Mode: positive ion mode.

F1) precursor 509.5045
	[83.0599:6.7] = C4H7N2+
	[149.0692:7.2]
	[162.0874:8.0]
	[226.2166:11.5] = C14H28NO+
	[253.2636:15.7] = C16H33N2+
	[254.2483:100.0] = C16H32NO+
	[281.2956:11.5] = C18H37N2+
	[282.2794:72.3] = C18H36NO+
Likely formula C32H64N2O2 ([M+H]+, ion C32H65N2O2+). Likely class: Fatty Acyls. tR 622 s.
Ranked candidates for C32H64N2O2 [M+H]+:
N-[2-(tetradecanoylamino)ethyl]hexadecanamide, CCCCCCCCCCCCCCCC(=O)NCCNC(=O)CCCCCCCCCCCCC: 0.50
none of these: 0.50

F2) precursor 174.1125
	[58.0656:1.8] = C3H8N+
	[59.0734:2.2]
	[60.0561:9.2]
	[60.0813:31.1] = C3H10N+
	[70.0655:13.7] = C4H8N+
	[72.0811:1.9] = C4H10N+
	[84.0811:1.3] = C5H10N+ (C3H6O3 lost)
	[87.0441:1.9] = C4H7O2+ (C4H9NO lost)
	[97.0287:1.9] = C5H5O2+ (C3H11NO lost)
	[100.0758:6.3] = C5H10NO+ (C3H6O2 lost)
	[115.0392:3.3] = C5H7O3+ (C3H9N lost)
	[116.0708:9.0] = C5H10NO2+ (C3H6O lost)
	[130.0977:3.1]
	[132.1021:3.1] = C6H14NO2+ (C2H2O lost)
	[133.0346:2.5]
	[145.0350:1.6]
	[158.0926:2.6]
	[174.1128:100.0] = C8H16NO3+ precursor
Ion formula C8H16NO3+; adduct and structure open. tR 15 s.
Ranked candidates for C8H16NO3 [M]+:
CC(=O)CC(C(=O)O)[N+](C)(C)C (in silico): 0.08
CC(=O)C(=O)C(O)C[N+](C)(C)C (in silico): 0.08
none of these: 0.84

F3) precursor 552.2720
	[67.0546:6.4] = C5H7+
	[79.0545:2.7]
	[86.0966:12.3] = C5H12N+
	[88.0395:100.0] = C3H6NO2+
	[91.0544:2.3]
	[93.0698:2.8]
	[95.0856:2.3]
	[98.9842:6.2] = H4O4P+
	[104.1071:13.2] = C5H14NO+
	[105.0703:5.0] = C8H9+
	[119.0855:2.5]
	[125.0003:2.2]
	[131.0859:2.5]
	[155.0108:9.8] = C3H8O5P+
	[157.1015:2.3]
	[159.1173:2.2]
	[171.1171:5.6] = C13H15+
	[184.0731:7.5] = C5H15NO4P+
Ion formula C28H43NO8P+; adduct and structure open. This ion alone may not settle the call. tR 358 s.

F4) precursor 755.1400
	[56.0500:28.6] = C3H6N+
	[69.0702:7.2] = C5H9+
	[70.0655:37.1] = C4H8N+
	[72.0811:15.3] = C4H10N+
	[74.0604:28.8] = C3H8NO+
	[76.0218:10.0] = C2H6NS+
	[84.0446:62.5] = C4H6NO+
	[84.0810:64.8] = C5H10N+
	[86.0966:100.0] = C5H12N+
	[87.0555:18.5] = C3H7N2O+
	[101.0710:10.5] = C4H9N2O+
	[102.0550:30.3] = C4H8NO2+
	[104.0529:19.5] = C4H10NS+
	[110.0713:7.1] = C5H8N3+
	[120.0809:30.5] = C8H10N+
	[129.1023:59.0] = C6H13N2O+
	[146.0636:6.8] = C6H12NOS+
	[187.1440:8.1] = C9H19N2O2+
Best formula C22H34N4O23S as [M+H]+; not identified further. tR 242 s.

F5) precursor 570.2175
	[50.9547:5.5]
	[70.0654:9.5] = C4H8N+
	[86.0967:5.9] = C5H12N+
	[104.1073:7.3] = C5H14NO+
	[183.1322:6.2]
	[184.0737:28.4] = C9H12O4+•
	[199.7620:6.4]
	[290.0157:7.6]
	[383.6709:7.9]
	[407.9668:7.4]
	[457.4714:6.9]
	[505.9731:7.3]
	[516.1871:38.0] = C26H30NO10+ (3 H2O lost)
	[534.1978:56.3] = C26H32NO11+ (2 H2O lost)
	[552.2087:100.0] = C26H34NO12+ (H2O lost)
	[553.2126:10.9]
Precursor ion composition C26H36NO13+; no structure assigned. tR 231 s.

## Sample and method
Species: Mus musculus
Acquired on: Q Exactive
Study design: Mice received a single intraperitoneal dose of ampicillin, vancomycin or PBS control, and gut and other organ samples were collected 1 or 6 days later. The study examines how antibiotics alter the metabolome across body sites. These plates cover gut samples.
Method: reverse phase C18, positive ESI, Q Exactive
Extract: methanol-water (1:1)
Project: ABX 3D Mouse Plates 1-16
Keywords: 3DMouse
Accession: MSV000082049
